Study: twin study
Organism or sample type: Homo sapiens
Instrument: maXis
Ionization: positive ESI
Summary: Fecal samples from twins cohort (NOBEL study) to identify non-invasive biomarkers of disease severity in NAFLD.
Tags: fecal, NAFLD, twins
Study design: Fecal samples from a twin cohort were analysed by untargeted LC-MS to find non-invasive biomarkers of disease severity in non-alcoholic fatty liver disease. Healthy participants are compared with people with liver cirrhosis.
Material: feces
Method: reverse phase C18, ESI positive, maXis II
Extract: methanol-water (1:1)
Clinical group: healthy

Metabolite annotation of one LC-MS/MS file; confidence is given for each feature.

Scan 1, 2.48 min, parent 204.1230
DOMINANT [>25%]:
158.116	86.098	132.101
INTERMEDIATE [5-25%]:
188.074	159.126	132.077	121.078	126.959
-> Composition C9H18NO4+; not identified further. Class: Carboxylic acids and derivatives.
Assigned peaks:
m/z 132.101 C6H14NO2+ (C3H4O2 lost)
m/z 158.116 C8H16NO2+ (CH2O2 lost)

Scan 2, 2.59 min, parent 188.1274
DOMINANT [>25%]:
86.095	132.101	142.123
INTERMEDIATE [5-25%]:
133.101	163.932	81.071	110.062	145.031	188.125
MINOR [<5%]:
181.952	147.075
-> Ion C9H18NO3+, likely [M+H]+ of C9H17NO3; structure open. Class: Carboxylic acids and derivatives.
Possible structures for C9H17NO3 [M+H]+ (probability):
21% 4-methyl-2-(propanoylamino)pentanoic acid, CCC(=O)NC(CC(C)C)C(=O)O
79% other
Assigned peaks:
m/z 86.095 C5H12N+ (C4H6O3 lost)
m/z 132.101 C6H14NO2+ (C3H4O lost)
m/z 142.123 C8H16NO+ (CH2O2 lost)
m/z 188.125 precursor

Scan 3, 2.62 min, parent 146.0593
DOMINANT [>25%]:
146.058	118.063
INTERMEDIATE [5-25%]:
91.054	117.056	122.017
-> Composition C9H8NO+; not identified further.
Assigned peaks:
m/z 91.054 C7H7+ (C2HNO lost)
m/z 117.056 C8H7N+•
m/z 118.063 C8H8N+ (CO lost)
m/z 146.058 precursor

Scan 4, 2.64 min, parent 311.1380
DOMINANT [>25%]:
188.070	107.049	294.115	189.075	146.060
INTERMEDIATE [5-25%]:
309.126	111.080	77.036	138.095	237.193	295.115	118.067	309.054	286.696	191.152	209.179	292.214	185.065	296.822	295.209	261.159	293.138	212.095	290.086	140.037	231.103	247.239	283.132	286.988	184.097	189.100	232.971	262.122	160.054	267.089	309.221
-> Ion C18H19N2O3+, likely [M+H]+ of C18H18N2O3; structure open.
Possible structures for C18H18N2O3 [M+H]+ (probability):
19% O=C(O)C(Cc1c[nH]c2ccccc12)NCc1ccc(O)cc1
81% other
Assigned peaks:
m/z 107.049 C7H7O+
m/z 111.080 C7H11O+
m/z 146.060 C9H8NO+ (C9H11NO2 lost)
m/z 184.097 C9H14NO3+ (C9H5N lost)
m/z 188.070 C11H10NO2+ (C7H9NO lost)
m/z 189.100 C11H13N2O+ (C7H6O2 lost)

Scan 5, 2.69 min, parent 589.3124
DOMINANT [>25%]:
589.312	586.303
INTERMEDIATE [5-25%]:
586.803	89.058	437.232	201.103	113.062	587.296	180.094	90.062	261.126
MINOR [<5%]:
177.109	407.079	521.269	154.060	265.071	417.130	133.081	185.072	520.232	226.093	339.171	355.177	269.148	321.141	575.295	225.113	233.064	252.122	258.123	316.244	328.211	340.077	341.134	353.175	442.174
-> No confident match or formula.

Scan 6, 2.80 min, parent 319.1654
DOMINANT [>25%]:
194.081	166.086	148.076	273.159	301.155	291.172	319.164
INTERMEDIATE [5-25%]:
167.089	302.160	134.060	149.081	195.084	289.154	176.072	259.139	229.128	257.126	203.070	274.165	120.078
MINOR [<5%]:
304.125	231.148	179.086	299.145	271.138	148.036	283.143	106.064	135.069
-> Ion C17H23N2O4+, likely [M+H]+ of C17H22N2O4; structure open.
Assigned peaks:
m/z 134.060 C8H8NO+ (C9H15NO3 lost)
m/z 148.076 C9H10NO+ (C8H13NO3 lost)
m/z 166.086 C9H12NO2+ (C8H11NO2 lost)
m/z 194.081 C10H12NO3+ (C7H11NO lost)
m/z 203.070 C12H11O3+ (C5H12N2O lost)
m/z 231.148 C14H19N2O+ (C3H4O3 lost)
m/z 257.126 C15H17N2O2+ (C2H6O2 lost)
m/z 273.159 C16H21N2O2+ (CH2O2 lost)
m/z 289.154 C16H21N2O3+ (CH2O lost)
m/z 301.155 C17H21N2O3+ (H2O lost)
m/z 319.164 precursor

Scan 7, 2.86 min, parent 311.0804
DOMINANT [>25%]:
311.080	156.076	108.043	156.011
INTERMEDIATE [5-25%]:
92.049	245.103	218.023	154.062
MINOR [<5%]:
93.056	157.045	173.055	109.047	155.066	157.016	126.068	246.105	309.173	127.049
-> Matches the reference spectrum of Sulfadimethoxine. Formula C12H14N4O4S, ion [M+H]+, structure COc1cc(NS(=O)(=O)c2ccc(N)cc2)nc(OC)n1. Ambiguous: Sulfadoxine (COc1ncnc(NS(=O)(=O)c2ccc(N)cc2)c1OC) fits too. Class: Benzenoids > Benzene and substituted derivatives.
Assigned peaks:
m/z 92.049 C6H6N+
m/z 108.043 C6H6NO+
m/z 127.049 C5H7N2O2+ (C7H8N2O2S lost)
m/z 156.011 C6H6NO2S+ (C6H9N3O2 lost)
m/z 156.076 C6H10N3O2+ (C6H5NO2S lost)
m/z 173.055 C6H9N2O4+ (C6H6N2S lost)
m/z 218.023 C6H8N3O4S+ (C6H7N lost)
m/z 245.103 C12H13N4O2+ (H2O2S lost)
m/z 311.080 precursor

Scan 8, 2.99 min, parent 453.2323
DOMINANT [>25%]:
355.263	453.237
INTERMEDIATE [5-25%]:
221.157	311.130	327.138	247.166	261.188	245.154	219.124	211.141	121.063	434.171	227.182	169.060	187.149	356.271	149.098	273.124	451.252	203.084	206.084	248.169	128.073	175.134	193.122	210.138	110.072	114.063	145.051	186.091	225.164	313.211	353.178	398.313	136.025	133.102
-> No annotation.

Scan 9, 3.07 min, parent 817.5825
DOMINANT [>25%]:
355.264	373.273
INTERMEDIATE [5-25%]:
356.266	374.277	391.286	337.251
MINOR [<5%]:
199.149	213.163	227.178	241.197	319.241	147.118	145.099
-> Composition C48H81O10+; not identified further.
Possible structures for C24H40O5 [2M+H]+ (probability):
30% cholic acid, CC(CCC(=O)O)C1CCC2C3C(O)CC4CC(O)CCC4(C)C3CC(O)C12C
70% other
Assigned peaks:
m/z 199.149 C15H19+
m/z 213.163 C16H21+
m/z 227.178 C17H23+
m/z 319.241 C24H31+
m/z 337.251 C24H33O+
m/z 355.264 C24H35O2+
m/z 373.273 C24H37O3+

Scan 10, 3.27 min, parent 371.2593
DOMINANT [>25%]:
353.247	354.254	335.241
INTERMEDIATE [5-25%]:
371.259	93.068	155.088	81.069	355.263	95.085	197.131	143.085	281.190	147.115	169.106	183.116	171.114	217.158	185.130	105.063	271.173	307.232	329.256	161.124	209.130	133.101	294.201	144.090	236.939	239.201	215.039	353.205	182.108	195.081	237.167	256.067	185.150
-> Ion formula probably C24H35O3+. May be an in-source fragment.
Assigned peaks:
m/z 81.069 C6H9+
m/z 93.068 C7H9+
m/z 95.085 C7H11+
m/z 133.101 C10H13+
m/z 143.085 C11H11+
m/z 147.115 C11H15+
m/z 183.116 C14H15+ (C10H20O3 lost)
m/z 185.130 C14H17+ (C10H18O3 lost)
m/z 195.081 C14H11O+ (C10H24O2 lost)
m/z 197.131 C15H17+ (C9H18O3 lost)
m/z 209.130 C16H17+ (C8H18O3 lost)
m/z 217.158 C15H21O+ (C9H14O2 lost)
m/z 239.201 C15H27O2+ (C9H8O lost)
m/z 281.190 C20H25O+ (C4H10O2 lost)
m/z 353.247 C24H33O2+ (H2O lost)
m/z 354.254 C24H34O2+•
m/z 371.259 precursor

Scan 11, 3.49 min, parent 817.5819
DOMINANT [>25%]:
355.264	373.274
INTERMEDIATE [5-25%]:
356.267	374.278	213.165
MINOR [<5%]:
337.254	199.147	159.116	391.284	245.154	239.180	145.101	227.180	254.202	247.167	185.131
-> Composition C48H81O10+; not identified further. Class: Steroids and steroid derivatives.
Possible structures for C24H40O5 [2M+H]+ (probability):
30% cholic acid, CC(CCC(=O)O)C1CCC2C3C(O)CC4CC(O)CCC4(C)C3CC(O)C12C
70% other
Assigned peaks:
m/z 355.264 C24H35O2+
m/z 373.274 C24H37O3+

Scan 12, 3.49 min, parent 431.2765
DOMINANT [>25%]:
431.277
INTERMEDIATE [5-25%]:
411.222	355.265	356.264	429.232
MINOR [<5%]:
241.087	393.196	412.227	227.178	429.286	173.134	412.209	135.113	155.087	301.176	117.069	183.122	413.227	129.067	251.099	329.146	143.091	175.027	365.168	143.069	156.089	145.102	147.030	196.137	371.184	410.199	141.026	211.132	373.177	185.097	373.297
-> Not annotated.

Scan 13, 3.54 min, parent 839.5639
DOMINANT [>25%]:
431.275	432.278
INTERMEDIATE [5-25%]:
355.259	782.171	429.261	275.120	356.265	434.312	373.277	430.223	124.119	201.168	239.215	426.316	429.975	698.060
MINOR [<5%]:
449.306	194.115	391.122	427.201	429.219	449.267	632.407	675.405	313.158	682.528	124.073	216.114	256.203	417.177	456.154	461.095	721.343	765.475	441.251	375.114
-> Composition C48H80NaO10+; not identified further.
Assigned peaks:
m/z 313.158 C23H21O+
m/z 449.306 C23H45O8+

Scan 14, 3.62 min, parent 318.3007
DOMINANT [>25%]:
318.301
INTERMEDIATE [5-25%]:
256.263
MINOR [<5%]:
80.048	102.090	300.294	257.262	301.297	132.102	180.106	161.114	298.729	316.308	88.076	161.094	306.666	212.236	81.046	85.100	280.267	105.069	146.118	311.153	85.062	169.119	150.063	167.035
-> Composition C18H40NO3+; not identified further. Class: Organonitrogen compounds.
Assigned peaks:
m/z 80.048 C5H6N+
m/z 85.100 C6H13+
m/z 88.076 C4H10NO+
m/z 102.090 C5H12NO+
m/z 105.069 C8H9+
m/z 132.102 C6H14NO2+ (C12H26O lost)
m/z 146.118 C7H16NO2+ (C11H24O lost)
m/z 212.236 C14H30N+ (C4H10O3 lost)
m/z 256.263 C16H34NO+ (C2H6O2 lost)
m/z 318.301 precursor

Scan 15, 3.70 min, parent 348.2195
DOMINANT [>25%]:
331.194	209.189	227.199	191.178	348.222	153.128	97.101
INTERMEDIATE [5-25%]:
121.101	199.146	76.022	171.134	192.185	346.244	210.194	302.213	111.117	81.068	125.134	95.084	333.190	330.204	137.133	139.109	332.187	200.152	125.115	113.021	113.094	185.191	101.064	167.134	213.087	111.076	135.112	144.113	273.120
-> Ion C17H34NO4S+, likely [M+H]+ of C17H33NO4S; structure open.
Possible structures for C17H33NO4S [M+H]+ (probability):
16% CCCCCCCCCCCC(CC(=O)O)SCC(N)C(=O)O (in silico)
84% other
Assigned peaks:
m/z 76.022 C2H6NS+
m/z 95.084 C7H11+
m/z 97.101 C7H13+
m/z 111.117 C8H15+
m/z 121.101 C9H13+
m/z 137.133 C10H17+
m/z 153.128 C10H17O+ (C7H17NO3S lost)
m/z 191.178 C14H23+ (C3H11NO4S lost)
m/z 199.146 C15H19+ (C2H15NO4S lost)
m/z 209.189 C14H25O+ (C3H9NO3S lost)
m/z 227.199 C14H27O2+ (C3H7NO2S lost)
m/z 302.213 C16H32NO2S+ (CH2O2 lost)
m/z 331.194 C17H31O4S+ (NH3 lost)
m/z 332.187 C16H30NO4S+ (CH4 lost)
m/z 348.222 precursor

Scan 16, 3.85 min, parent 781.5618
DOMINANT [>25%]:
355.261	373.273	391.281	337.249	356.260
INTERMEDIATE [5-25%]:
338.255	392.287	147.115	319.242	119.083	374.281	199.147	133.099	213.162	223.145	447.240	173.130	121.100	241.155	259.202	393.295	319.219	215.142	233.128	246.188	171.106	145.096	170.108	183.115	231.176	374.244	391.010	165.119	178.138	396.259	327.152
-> Composition C48H77O8+; not identified further. Class: Steroids and steroid derivatives.
Assigned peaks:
m/z 121.100 C9H13+
m/z 173.130 C13H17+
m/z 183.115 C14H15+
m/z 199.147 C15H19+
m/z 213.162 C16H21+
m/z 215.142 C15H19O+
m/z 319.242 C24H31+
m/z 337.249 C24H33O+
m/z 355.261 C24H35O2+
m/z 373.273 C24H37O3+
m/z 374.281 C24H38O3+•
m/z 391.281 C24H39O4+
m/z 392.287 C24H40O4+•
m/z 393.295 C24H41O4+

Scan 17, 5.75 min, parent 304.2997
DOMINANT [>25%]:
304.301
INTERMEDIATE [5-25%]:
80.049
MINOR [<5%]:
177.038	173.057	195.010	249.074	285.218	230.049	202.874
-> Composition C21H38N+; not identified further. Class: Pyridines and derivatives.
Assigned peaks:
m/z 80.049 C5H6N+
m/z 304.301 precursor

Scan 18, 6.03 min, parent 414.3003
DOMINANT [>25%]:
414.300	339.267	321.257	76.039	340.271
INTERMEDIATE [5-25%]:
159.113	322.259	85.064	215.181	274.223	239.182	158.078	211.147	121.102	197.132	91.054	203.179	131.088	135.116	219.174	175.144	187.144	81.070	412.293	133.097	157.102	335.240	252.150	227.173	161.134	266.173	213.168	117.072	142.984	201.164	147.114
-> Composition C26H40NO3+; not identified further. Class: Steroids and steroid derivatives.
Possible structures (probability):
17% CC(CCC(=O)NCC(=O)O)C1CCC2C3CC=C4CC(O)CCC4(C)C3CCC12C as [M+H-H2O]+
9% Glycohyodeoxycholic acid, CC(CCC(=O)NCC(=O)O)C1CCC2C3CC(O)C4CC(O)CCC4(C)C3CCC12C as [M+H-2H2O]+
6% Glycoursodeoxycholic acid, CC(CCC(=O)NCC(=O)O)C1CCC2C3C(O)CC4CC(O)CCC4(C)C3CCC12C as [M+H-2H2O]+
4% glycodeoxycholic acid, CC(CCC(=O)NCC(=O)O)C1CCC2C3CCC4CC(O)CCC4(C)C3CC(O)C12C as [M+H-2H2O]+
64% other
Assigned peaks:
m/z 76.039 C2H6NO2+
m/z 81.070 C6H9+
m/z 85.064 C5H9O+
m/z 91.054 C7H7+
m/z 121.102 C9H13+
m/z 135.116 C10H15+
m/z 197.132 C15H17+
m/z 201.164 C15H21+
m/z 203.179 C15H23+
m/z 211.147 C16H19+
m/z 219.174 C15H23O+ (C11H17NO2 lost)
m/z 252.150 C18H20O+•
m/z 266.173 C15H24NO3+ (C11H16 lost)
m/z 321.257 C24H33+ (C2H7NO3 lost)
m/z 339.267 C24H35O+ (C2H5NO2 lost)

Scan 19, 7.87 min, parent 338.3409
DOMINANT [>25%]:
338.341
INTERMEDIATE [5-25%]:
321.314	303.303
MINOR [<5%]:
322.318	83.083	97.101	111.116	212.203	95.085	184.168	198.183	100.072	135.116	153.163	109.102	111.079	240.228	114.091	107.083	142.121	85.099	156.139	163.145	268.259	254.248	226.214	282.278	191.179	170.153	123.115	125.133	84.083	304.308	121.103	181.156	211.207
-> Ion C22H44NO+, likely [M+H]+ of C22H43NO; structure open. Class: Fatty Acyls.
Assigned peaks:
m/z 95.085 C7H11+
m/z 97.101 C7H13+
m/z 109.102 C8H13+
m/z 111.079 C7H11O+
m/z 111.116 C8H15+
m/z 114.091 C6H12NO+
m/z 123.115 C9H15+
m/z 135.116 C10H15+
m/z 142.121 C8H16NO+ (C14H28 lost)
m/z 153.163 C11H21+ (C11H23NO lost)
m/z 170.153 C10H20NO+ (C12H24 lost)
m/z 184.168 C11H22NO+ (C11H22 lost)
m/z 226.214 C14H28NO+ (C8H16 lost)
m/z 254.248 C16H32NO+ (C6H12 lost)
m/z 282.278 C18H36NO+ (C4H8 lost)
m/z 303.303 C22H39+ (H2O + NH3 lost)
m/z 321.314 C22H41O+ (NH3 lost)
m/z 338.341 precursor

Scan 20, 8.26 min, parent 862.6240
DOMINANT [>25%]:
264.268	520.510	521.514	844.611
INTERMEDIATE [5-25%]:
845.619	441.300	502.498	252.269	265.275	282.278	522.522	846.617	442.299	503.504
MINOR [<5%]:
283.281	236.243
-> [M+H]+ of C46H87NO13. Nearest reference: Hex2Cer 18:1;O2/16:0; the fit is partial.
Assigned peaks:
m/z 252.269 C17H34N+
m/z 264.268 C18H34N+
m/z 282.278 C18H36NO+
m/z 502.498 C34H64NO+
m/z 520.510 C34H66NO2+
m/z 845.619 C46H87NO12+•

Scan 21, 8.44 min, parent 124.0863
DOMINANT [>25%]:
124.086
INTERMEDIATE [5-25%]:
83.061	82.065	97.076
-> Composition C6H10N3+; not identified further.
Assigned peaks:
m/z 82.065 C5H8N+ (CH2N2 lost)
m/z 83.061 C4H7N2+ (C2H3N lost)
m/z 97.076 C5H9N2+ (HCN lost)
m/z 124.086 precursor
